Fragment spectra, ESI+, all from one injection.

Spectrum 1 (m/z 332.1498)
strong (>30%): 149.0597 [C9H9O2+]
medium (5-30%): 105.0336 [C7H5O+ benzoyl] 150.0611 209.1153 [C12H17O3+]
weak (<5%): 125.0611 163.1113
Annotation?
Diethylene glycol dibenzoate, O=C(OCCOCCOC(=O)c1ccccc1)c1ccccc1; C18H18O5, [M+NH4]+. No standard was run. Elutes at 262 s.
Structure candidates for C18H18O5 [M+NH4]+, most likely first: Diethylene glycol dibenzoate, O=C(OCCOCCOC(=O)c1ccccc1)c1ccccc1 0.96; none of these 0.04

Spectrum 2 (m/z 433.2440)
strong (>30%): 125.0966 [C8H13O+] 171.1003 [C9H15O3+] 189.1122 [C9H17O4+] 227.1273 [C12H19O4+] 245.1378 [C12H21O5+]
medium (5-30%): 83.0853 [C6H11+] 97.1010 [C7H13+] 107.0868 [C8H11+] 126.0998 135.0798 [C9H11O+] 143.1064 [C8H15O2+] 149.0595 [C9H9O2+] 153.0907 [C9H13O2+] 175.1137 [C12H15O+] 190.1153 228.1321 235.1336 [C14H19O3+] 246.1418 397.2239 [C21H33O7+ (loss of 2 H2O)] 415.2299 [C21H35O8+ (loss of H2O)]
weak (<5%): 81.0720 108.0889 117.0706 154.0907 163.0711 172.1052 229.1347 247.1442 416.2370 417.2599 431.1982 431.2371
Best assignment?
Ion formula probably C21H37O9+. Elutes at 288 s.

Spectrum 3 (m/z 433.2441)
strong (>30%): 125.0964 [C8H13O+] 171.1011 [C9H15O3+] 189.1124 [C9H17O4+] 227.1277 [C12H19O4+] 245.1377 [C12H21O5+]
medium (5-30%): 97.1006 [C7H13+] 107.0875 [C8H11+] 126.1001 133.1021 [C10H13+] 143.1075 [C8H15O2+] 149.0608 [C9H9O2+] 153.0900 [C9H13O2+] 163.1121 [C11H15O+] 190.1121 228.1307 235.1313 [C14H19O3+] 246.1424 397.2232 [C21H33O7+ (loss of 2 H2O)] 415.2349 [C21H35O8+ (loss of H2O)] 431.2009 431.2392
weak (<5%): 121.1012 127.1100 135.0777 149.0932 150.0615 172.1060 175.1127 209.1155 213.1137 231.1234 233.0779 377.1510 398.2272 417.2228 431.3040
Best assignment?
Ion formula probably C21H37O9+. Elutes at 289 s.

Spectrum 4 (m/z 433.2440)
strong (>30%): 125.0959 [C8H13O+] 189.1124 [C9H17O4+] 227.1275 [C12H19O4+] 245.1379 [C12H21O5+]
medium (5-30%): 97.1018 [C7H13+] 107.0859 [C8H11+] 135.0805 [C9H11O+] 153.0913 [C9H13O2+] 171.1021 [C9H15O3+] 190.1155 228.1314 246.1407 397.2219 [C21H33O7+ (loss of 2 H2O)] 415.2329 [C21H35O8+ (loss of H2O)]
weak (<5%): 83.0859 109.0998 126.1000 143.1056 175.1116 398.2262 416.2363
Identity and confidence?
Ion formula probably C21H37O9+. Elutes at 291 s.

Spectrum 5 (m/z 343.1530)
strong (>30%): 105.0336 [C7H5O+] 163.0755 [C10H11O2+]
medium (5-30%): 79.0557 [C6H7+] 81.0715 [C6H9+] 95.0863 [C7H11+] 106.0369 107.0843 [C8H11+] 121.1033 [C9H13+] 139.0760 [C8H11O2+] 149.0589 [C9H9O2+] 151.1146 161.0963 [C11H13O+] 165.1251 175.1109 [C12H15O+] 191.0644 193.1226 [C12H17O2+] 215.0187 217.0736 291.1993
weak (<5%): 97.0677 187.1436
What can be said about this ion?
Composition C20H23O5+; not identified further. Likely class: Benzene and substituted derivatives. Elutes at 301 s.
Structure candidates for C20H22O5 [M+H]+, most likely first: Di(propylene glycol) dibenzoate, CC(COCC(C)OC(=O)c1ccccc1)OC(=O)c1ccccc1 0.30; 2-(2-benzoyloxypropoxy)propyl benzoate, CC(COC(=O)c1ccccc1)OCC(C)OC(=O)c1ccccc1 0.22; 3-(3-benzoyloxypropoxy)propyl benzoate, O=C(OCCCOCCCOC(=O)c1ccccc1)c1ccccc1 0.12; 2-(1-benzoyloxypropan-2-yloxy)propyl benzoate, CC(COC(=O)c1ccccc1)OC(C)COC(=O)c1ccccc1 0.06; none of these 0.30

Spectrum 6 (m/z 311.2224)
strong (>30%): 149.0602 [C9H9O2+]
medium (5-30%): 81.0710 [C6H9+] 91.0558 [C7H7+] 95.0850 [C7H11+] 105.0334 [C7H5O+] 105.0726 107.0845 [C8H11+] 109.0649 [C7H9O+] 109.1005 [C8H13+] 119.0853 [C9H11+] 123.0819 [C8H11O+] 127.1113 [C8H15O+] 131.0867 [C10H11+] 133.0995 [C10H13+] 135.0807 [C9H11O+] 135.1185 [C10H15+] 141.0971 143.0844 [C11H11+] 145.1037 147.0822 [C10H11O+] 149.0961 [C10H13O+] 159.1156 [C12H15+] 163.0691 165.0905 [C10H13O2+] 179.1095 193.0929 193.1213 [C12H17O2+] 215.0222 237.1036 275.2055 309.2060
Identity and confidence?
Composition C18H31O4+; not identified further. Elutes at 309 s.

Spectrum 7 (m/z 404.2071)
strong (>30%): 93.0705 [C7H9+] 105.0703 [C8H9+] 121.0650 [C8H9O+]
medium (5-30%): 83.0497 [C5H7O+] 105.0342 [C7H5O+] 106.0743 111.0462 [C6H7O2+] 122.0661 129.0492 147.0662 [C6H11O4+] 175.0424
weak (<5%): 85.0312 91.0579 95.0508 109.1025 123.0812 129.0320 153.0308 163.0734 221.0351 401.2796
Identity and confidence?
C22H30NO6+; most likely C22H26O6 as [M+NH4]+. No structure assigned. Elutes at 319 s.
Structure candidates for C22H26O6 [M+NH4]+, most likely first: Cc1ccc(C2OC3COC(c4ccc(C)cc4)OC3C(C(O)CO)O2)cc1 0.47; Cc1ccc(C2OCC(C(O)C(O)C3COC(c4ccc(C)cc4)O3)O2)cc1 0.09; Cc1ccccc1C1OC2COC(c3ccccc3C)OC2C(C(O)CO)O1 0.04; Cc1ccc(C2OCC(C3OC(c4ccc(C)cc4)OC3C(O)CO)O2)cc1 0.03; none of these 0.37

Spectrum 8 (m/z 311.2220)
strong (>30%): 105.0340 [C7H5O+] 149.0582 [C9H9O2+]
medium (5-30%): 93.0717 [C7H9+] 95.0874 [C7H11+] 105.0702 [C8H9+] 107.0880 119.0849 [C9H11+] 123.0435 [C7H7O2+] 131.0860 [C10H11+] 133.1022 [C10H13+] 137.0921 139.1151 147.1160 [C11H15+] 149.1308 [C11H17+] 163.1148 275.2012 [C18H27O2+ (loss of 2 H2O)] 309.2041
weak (<5%): 67.0587 91.0553 95.0499 109.1022 [C8H13+] 121.0983 123.0792 [C8H11O+] 125.0950 [C8H13O+] 145.1007 147.0406 173.1287 193.1234 [C12H17O2+] 215.0203 291.1989 293.2057
What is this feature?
Composition C18H31O4+; not identified further. Elutes at 328 s.

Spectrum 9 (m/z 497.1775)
strong (>30%): 497.1781 [C25H30NaO9+ (precursor)]
medium (5-30%): 233.0779 [C11H14NaO4+] 381.0961 [C19H18NaO7+] 382.1017
weak (<5%): 97.1017 [C7H13+] 109.1013 [C8H13+] 125.0600 [C7H9O2+] 125.0975 [C8H13O+] 133.0883 149.0593 151.1105 157.0862 [C8H13O3+] 189.1014 227.1232 [C10H20NaO4+] 233.0463 [C12H9O5+] 234.0816 261.1079 [C13H18NaO4+] 305.1052 [C16H17O6+] 463.3652 494.2700 495.2647 495.3024
Best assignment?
C25H30NaO9+; most likely C25H30O9 as [M+Na]+. No structure assigned. Likely class: Benzene and substituted derivatives. Elutes at 338 s.

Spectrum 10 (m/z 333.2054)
strong (>30%): 105.0343 [C7H5O+] 149.0598 [C9H9O2+]
medium (5-30%): 150.0607 331.1889
weak (<5%): 215.0251 217.0746 229.0716 231.0916 233.0741 247.0831 294.2450
Identity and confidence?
Composition C18H30NaO4+; not identified further. Another ion of the same compound would help confirm this. Elutes at 355 s.

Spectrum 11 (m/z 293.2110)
strong (>30%): 151.1119 [C10H15O+] 293.2106 [C18H29O3+ (precursor)]
medium (5-30%): 95.0486 [C6H7O+] 105.0455 105.0702 [C8H9+] 109.0669 [C7H9O+] 121.0634 [C8H9O+] 149.0957 [C10H13O+] 152.1139 163.1122 [C11H15O+] 165.1267 [C11H17O+] 187.1147 215.0237
weak (<5%): 81.0718 107.0501 [C7H7O+] 119.0842 [C9H11+] 121.1020 [C9H13+] 123.0761 131.0823 135.1147 137.0974 [C9H13O+] 147.1165 164.1168 173.1359 177.1228 223.1312 233.0681 291.1979
What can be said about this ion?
Composition C18H29O3+; not identified further. Elutes at 374 s.
Structure candidates for C18H28O3 [M+H]+, most likely first: FA 18:4+1O, CCC=CCC1C(=O)C=CC1CCCCCCCC(=O)O 0.07; 12,13(S)-EOTrE, CCC=CCC1OC1=CC=CCCCCCCCC(=O)O 0.04; none of these 0.89

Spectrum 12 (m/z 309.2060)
strong (>30%): 165.0913 [C10H13O2+] 193.1231 [C12H17O2+]
medium (5-30%): 123.0423 149.0595 [C9H9O2+] 151.1110 [C10H15O+] 166.0943 179.1066 [C11H15O2+] 194.1266 245.1917 [C17H25O+ (loss of CH2O2 + H2O)] 263.1987 [C17H27O2+ (loss of CH2O2)]
weak (<5%): 81.0355 81.0713 95.0859 105.0341 [C7H5O+] 107.0852 [C8H11+] 109.1020 [C8H13+] 119.0851 125.0974 [C8H13O+] 131.0834 135.1158 147.1208 163.1095 164.1131 165.1279 167.0933 235.1015 273.1864 291.1879 293.2163 307.1881
What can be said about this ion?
C18H29O4+; most likely C18H28O4 as [M+H]+. No structure assigned. Elutes at 384 s.

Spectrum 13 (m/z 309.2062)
strong (>30%): 165.0915 [C10H13O2+] 193.1225 [C12H17O2+]
medium (5-30%): 123.0440 [C7H7O2+] 149.0598 [C9H9O2+] 151.1121 [C10H15O+] 166.0936 179.1080 [C11H15O2+]
weak (<5%): 79.0551 95.0843 105.0345 [C7H5O+] 111.0433 111.0817 125.0976 135.0817 145.1057 181.1223 194.1244 207.1423 245.1921 263.1985 291.1966 293.2141
Best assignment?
Composition C18H29O4+; not identified further. Elutes at 386 s.

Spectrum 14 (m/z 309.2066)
strong (>30%): 165.0902 [C10H13O2+] 193.1228 [C12H17O2+]
medium (5-30%): 95.0497 [C6H7O+] 95.0856 [C7H11+] 105.0344 [C7H5O+] 107.0841 [C8H11+] 109.1033 117.0677 119.0852 [C9H11+] 123.0440 [C7H7O2+] 133.0994 149.0587 [C9H9O2+] 151.1124 [C10H15O+] 159.1151 166.0966 179.1039 179.1397 194.1249 247.2075 [C17H27O+ (loss of CH2O3)] 263.2030 [C17H27O2+ (loss of CH2O2)] 291.1941 [C18H27O3+ (loss of H2O)]
Identity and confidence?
Composition C18H29O4+; not identified further. Elutes at 388 s.

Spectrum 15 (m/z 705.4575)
strong (>30%): 365.1461 [C25H18FN2+]
medium (5-30%): 366.1495
weak (<5%): 163.0797
Identity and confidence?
Best formula C50H57FN2 as [M+H]+; not identified further. Elutes at 414 s.

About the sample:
Organism: Homo sapiens
Mass spectrometer: maXis
Preparation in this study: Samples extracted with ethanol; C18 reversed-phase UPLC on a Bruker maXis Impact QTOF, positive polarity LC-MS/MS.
Material: skin swab
Clinical group: healthy late preterm infant
Method: C18 RP-UPLC maXis Impact positive mode
Keywords: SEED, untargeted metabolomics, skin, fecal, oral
